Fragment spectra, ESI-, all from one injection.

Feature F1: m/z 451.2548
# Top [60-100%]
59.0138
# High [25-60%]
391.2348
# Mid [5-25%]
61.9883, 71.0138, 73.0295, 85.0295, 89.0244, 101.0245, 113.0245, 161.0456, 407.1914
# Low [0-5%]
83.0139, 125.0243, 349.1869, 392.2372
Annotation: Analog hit: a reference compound | CC(O)CCC1C(COC2OC(CO)C(O)C(O)C2O)CC(O)CC1(C)C | [M+HCOO]- | delta +14.0157 | +CH2. (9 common, 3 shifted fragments) Ion C21H39O10-, neutral C20H38O8. Suggests one more CH2 (methylated form or homolog). Treat the relationship as a lead only. Energy setting: 27.5.
Peak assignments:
  59.0138 C2H3O2-
  71.0138 C3H3O2-
  73.0295 C3H5O2-
  83.0139 C4H3O2-
  85.0295 C4H5O2-
  89.0244 C3H5O3-
  101.0245 C4H5O3-
  113.0245 C5H5O3-
  161.0456 C6H9O5-
  391.2348 C19H35O8- (C2H4O2 lost)

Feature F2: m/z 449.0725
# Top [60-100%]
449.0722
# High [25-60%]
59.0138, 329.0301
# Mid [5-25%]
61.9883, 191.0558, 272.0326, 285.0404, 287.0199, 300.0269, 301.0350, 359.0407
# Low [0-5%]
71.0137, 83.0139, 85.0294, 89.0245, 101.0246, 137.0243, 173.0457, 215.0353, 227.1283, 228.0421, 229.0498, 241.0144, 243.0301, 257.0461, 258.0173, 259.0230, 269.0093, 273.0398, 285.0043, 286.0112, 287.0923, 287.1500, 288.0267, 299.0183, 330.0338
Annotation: Ion formula C20H17O12-; adduct and structure open. Energy setting: 27.5.
Peak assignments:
  59.0138 C2H3O2-
  71.0137 C3H3O2-
  85.0294 C4H5O2-
  89.0245 C3H5O3-
  101.0246 C4H5O3-
  173.0457 C7H9O5-
  215.0353 C12H7O4-
  243.0301 C13H7O5-
  257.0461 C14H9O5-
  272.0326 C14H8O6-•
  285.0404 C15H9O6-
  329.0301 C16H9O8-
  359.0407 C17H11O9- (C3H6O3 lost)
  449.0722 C20H17O12- (precursor)

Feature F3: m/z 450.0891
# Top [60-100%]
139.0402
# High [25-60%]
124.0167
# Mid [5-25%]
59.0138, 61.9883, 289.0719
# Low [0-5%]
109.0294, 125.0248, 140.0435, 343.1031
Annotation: Formula only (level 4): ion C16H20NO14-; adduct uncertain. Energy setting: 27.5.
Peak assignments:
  59.0138 C2H3O2-
  109.0294 C6H5O2-
  124.0167 C6H4O3-•
  125.0248 C6H5O3-
  139.0402 C7H7O3-
  289.0719 C15H13O6-
  343.1031 C15H19O9-

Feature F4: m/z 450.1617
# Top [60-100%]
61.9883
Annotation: The ion is best explained as C18H28NO12-. Energy setting: 27.5.

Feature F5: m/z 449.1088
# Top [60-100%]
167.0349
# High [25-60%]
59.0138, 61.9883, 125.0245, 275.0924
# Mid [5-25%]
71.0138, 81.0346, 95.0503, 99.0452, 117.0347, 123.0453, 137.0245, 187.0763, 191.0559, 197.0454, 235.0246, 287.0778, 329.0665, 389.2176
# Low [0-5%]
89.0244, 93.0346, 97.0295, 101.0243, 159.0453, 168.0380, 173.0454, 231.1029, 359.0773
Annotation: Ion formula C21H21O11-; adduct and structure open. Energy setting: 27.5.
Peak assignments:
  59.0138 C2H3O2-
  71.0138 C3H3O2-
  81.0346 C5H5O-
  89.0244 C3H5O3-
  95.0503 C6H7O-
  99.0452 C5H7O2-
  117.0347 C8H5O-
  123.0453 C7H7O2-
  125.0245 C6H5O3-
  137.0245 C7H5O3-
  159.0453 C10H7O2-
  167.0349 C8H7O4-
  187.0763 C12H11O2-
  191.0559 C7H11O6-
  197.0454 C9H9O5-
  231.1029 C14H15O3-
  235.0246 C11H7O6-
  275.0924 C15H15O5-
  287.0778 C12H15O8-
  329.0665 C17H13O7-
  359.0773 C18H15O8- (C3H6O3 lost)

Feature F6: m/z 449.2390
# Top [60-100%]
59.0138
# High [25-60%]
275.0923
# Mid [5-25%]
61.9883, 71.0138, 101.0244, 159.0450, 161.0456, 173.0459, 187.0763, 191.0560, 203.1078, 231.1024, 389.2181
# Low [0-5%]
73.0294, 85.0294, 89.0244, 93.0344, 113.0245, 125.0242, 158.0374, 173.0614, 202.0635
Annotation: Ion formula C21H37O10-; adduct and structure open. Energy setting: 27.5.
Peak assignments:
  59.0138 C2H3O2-
  71.0138 C3H3O2-
  85.0294 C4H5O2-
  89.0244 C3H5O3-
  101.0244 C4H5O3-
  113.0245 C5H5O3-
  159.0450 C10H7O2-
  161.0456 C6H9O5-
  173.0459 C7H9O5-
  187.0763 C12H11O2-
  191.0560 C7H11O6-
  203.1078 C13H15O2-
  231.1024 C14H15O3-
  389.2181 C19H33O8- (C2H4O2 lost)

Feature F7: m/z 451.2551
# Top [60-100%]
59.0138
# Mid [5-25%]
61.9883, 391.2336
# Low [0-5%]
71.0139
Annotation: Ion formula C21H39O10-; adduct and structure open. Energy setting: 27.5.
Peak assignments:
  59.0138 C2H3O2-
  391.2336 C19H35O8- (C2H4O2 lost)

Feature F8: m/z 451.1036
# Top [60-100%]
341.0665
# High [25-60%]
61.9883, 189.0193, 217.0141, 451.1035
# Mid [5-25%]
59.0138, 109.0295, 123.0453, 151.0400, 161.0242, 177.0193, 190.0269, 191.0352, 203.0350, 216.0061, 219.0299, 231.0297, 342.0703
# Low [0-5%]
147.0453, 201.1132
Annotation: Ion formula C24H19O9-; adduct and structure open. Energy setting: 27.5.
Peak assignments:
  59.0138 C2H3O2-
  109.0295 C6H5O2-
  123.0453 C7H7O2-
  151.0400 C8H7O3-
  161.0242 C9H5O3-
  177.0193 C9H5O4-
  190.0269 C10H6O4-•
  191.0352 C10H7O4-
  203.0350 C11H7O4-
  219.0299 C11H7O5-
  231.0297 C12H7O5-
  341.0665 C18H13O7-
  451.1035 C24H19O9- (precursor)

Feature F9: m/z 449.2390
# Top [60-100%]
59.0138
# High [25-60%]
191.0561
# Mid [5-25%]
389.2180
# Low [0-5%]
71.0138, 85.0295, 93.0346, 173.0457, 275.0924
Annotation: Ion formula C21H37O10-; adduct and structure open. Energy setting: 27.5.
Peak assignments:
  59.0138 C2H3O2-
  93.0346 C6H5O-
  173.0457 C7H9O5-
  191.0561 C7H11O6-
  389.2180 C19H33O8- (C2H4O2 lost)

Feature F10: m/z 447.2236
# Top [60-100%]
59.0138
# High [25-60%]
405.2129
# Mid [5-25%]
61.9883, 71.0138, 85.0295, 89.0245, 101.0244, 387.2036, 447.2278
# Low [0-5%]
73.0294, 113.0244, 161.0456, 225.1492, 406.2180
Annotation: Ion formula C21H35O10-; adduct and structure open. Energy setting: 27.5.
Peak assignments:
  59.0138 C2H3O2-
  71.0138 C3H3O2-
  85.0295 C4H5O2-
  89.0245 C3H5O3-
  101.0244 C4H5O3-
  113.0244 C5H5O3-
  387.2036 C19H31O8- (C2H4O2 lost)
  405.2129 C19H33O9- (C2H2O lost)
  447.2278 C21H35O10- (precursor)

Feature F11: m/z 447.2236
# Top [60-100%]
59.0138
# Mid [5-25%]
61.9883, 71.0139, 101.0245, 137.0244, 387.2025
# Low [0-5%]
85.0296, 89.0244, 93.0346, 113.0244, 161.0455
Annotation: Ion formula C21H35O10-; adduct and structure open. Likely class: Prenol lipids. Energy setting: 27.5.
Peak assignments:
  59.0138 C2H3O2-
  71.0139 C3H3O2-
  101.0245 C4H5O3-
  137.0244 C7H5O3-
  387.2025 C19H31O8- (C2H4O2 lost)

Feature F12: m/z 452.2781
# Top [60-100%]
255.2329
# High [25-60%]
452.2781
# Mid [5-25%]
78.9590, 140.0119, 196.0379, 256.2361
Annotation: Level 3: LPE 16:0 | C21H44NO7P | [M-H]-. The spectrum gives chain length, not branching or attachment site. Energy setting: 27.5.
Peak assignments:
  78.9590 O3P-
  140.0119 C2H7NO4P-
  196.0379 C5H11NO5P-
  255.2329 C16H31O2-
  452.2781 C21H43NO7P- (precursor)

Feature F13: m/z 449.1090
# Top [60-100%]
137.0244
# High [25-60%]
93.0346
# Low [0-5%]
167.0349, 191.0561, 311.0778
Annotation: Ion C21H21O11-, likely [M-H]- of C21H22O11; structure open. Energy setting: 27.5.
Peak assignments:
  93.0346 C6H5O-
  137.0244 C7H5O3-
  311.0778 C14H15O8-

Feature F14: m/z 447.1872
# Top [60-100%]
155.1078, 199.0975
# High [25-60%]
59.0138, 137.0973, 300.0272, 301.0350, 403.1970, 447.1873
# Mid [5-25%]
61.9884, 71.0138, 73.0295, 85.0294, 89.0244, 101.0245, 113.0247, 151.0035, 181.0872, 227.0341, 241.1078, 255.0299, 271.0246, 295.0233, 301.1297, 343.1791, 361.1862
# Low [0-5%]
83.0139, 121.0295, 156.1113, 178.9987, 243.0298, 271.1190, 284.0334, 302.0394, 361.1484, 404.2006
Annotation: Ion C20H31O11-, likely [M-H]- of C20H32O11; structure open. Energy setting: 27.5.
Peak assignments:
  59.0138 C2H3O2-
  71.0138 C3H3O2-
  73.0295 C3H5O2-
  85.0294 C4H5O2-
  89.0244 C3H5O3-
  101.0245 C4H5O3-
  113.0247 C5H5O3-
  137.0973 C9H13O-
  155.1078 C9H15O2-
  181.0872 C10H13O3-
  199.0975 C10H15O4-
  243.0298 C13H7O5-
  271.1190 C13H19O6-
  301.1297 C14H21O7-
  403.1970 C19H31O9- (CO2 lost)
  447.1873 C20H31O11- (precursor)

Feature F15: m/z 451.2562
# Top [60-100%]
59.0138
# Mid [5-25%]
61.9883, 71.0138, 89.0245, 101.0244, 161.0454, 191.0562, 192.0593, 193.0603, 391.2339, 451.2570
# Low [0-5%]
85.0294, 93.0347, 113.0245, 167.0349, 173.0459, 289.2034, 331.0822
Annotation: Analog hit: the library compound | CC(O)CCC1C(COC2OC(CO)C(O)C(O)C2O)CC(O)CC1(C)C | [M+HCOO]- | delta +14.0157 | +CH2. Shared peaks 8, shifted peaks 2. So [M+HCOO]- of C20H38O8. The link is tentative. Energy setting: 27.5.
Peak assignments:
  59.0138 C2H3O2-
  71.0138 C3H3O2-
  85.0294 C4H5O2-
  89.0245 C3H5O3-
  101.0244 C4H5O3-
  113.0245 C5H5O3-
  161.0454 C6H9O5-
  173.0459 C7H9O5-
  391.2339 C19H35O8- (C2H4O2 lost)
  451.2570 C21H39O10- (precursor)

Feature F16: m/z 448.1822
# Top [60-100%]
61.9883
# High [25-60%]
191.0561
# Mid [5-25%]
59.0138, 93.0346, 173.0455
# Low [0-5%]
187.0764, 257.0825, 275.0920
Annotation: Level 4: C19H30NO11-. Energy setting: 27.5.
Peak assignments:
  59.0138 C2H3O2-
  93.0346 C6H5O-
  173.0455 C7H9O5-
  191.0561 C7H11O6-

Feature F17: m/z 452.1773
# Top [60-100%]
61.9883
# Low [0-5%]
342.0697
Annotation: The ion is best explained as C18H30NO12-. Energy setting: 27.5.

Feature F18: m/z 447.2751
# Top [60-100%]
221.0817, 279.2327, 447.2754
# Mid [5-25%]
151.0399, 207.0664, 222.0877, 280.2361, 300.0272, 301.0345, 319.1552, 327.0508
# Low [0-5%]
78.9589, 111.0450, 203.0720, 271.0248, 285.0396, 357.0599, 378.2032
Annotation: Ion C26H39O6-, likely [M-H]- of C26H40O6; structure open. Energy setting: 27.5.
Peak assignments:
  151.0399 C8H7O3-
  207.0664 C11H11O4-
  221.0817 C12H13O4-
  279.2327 C18H31O2-
  319.1552 C18H23O5-
  447.2754 C26H39O6- (precursor)
Chance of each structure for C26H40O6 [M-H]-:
  CC(C)=CCC1(C)C(=O)C(C(=O)C(C)C)=C(O)C(CC2C(C(C)(C)O)CCC2(C)O)=C1O (in silico) 0.12
  other 0.88

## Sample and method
Organism listed for the study: Zanthoxylum armatum
MS platform: Q Exactive
Study: Reference metabolome of Zanthoxylum armatum, several tissues, redundant spectra removed
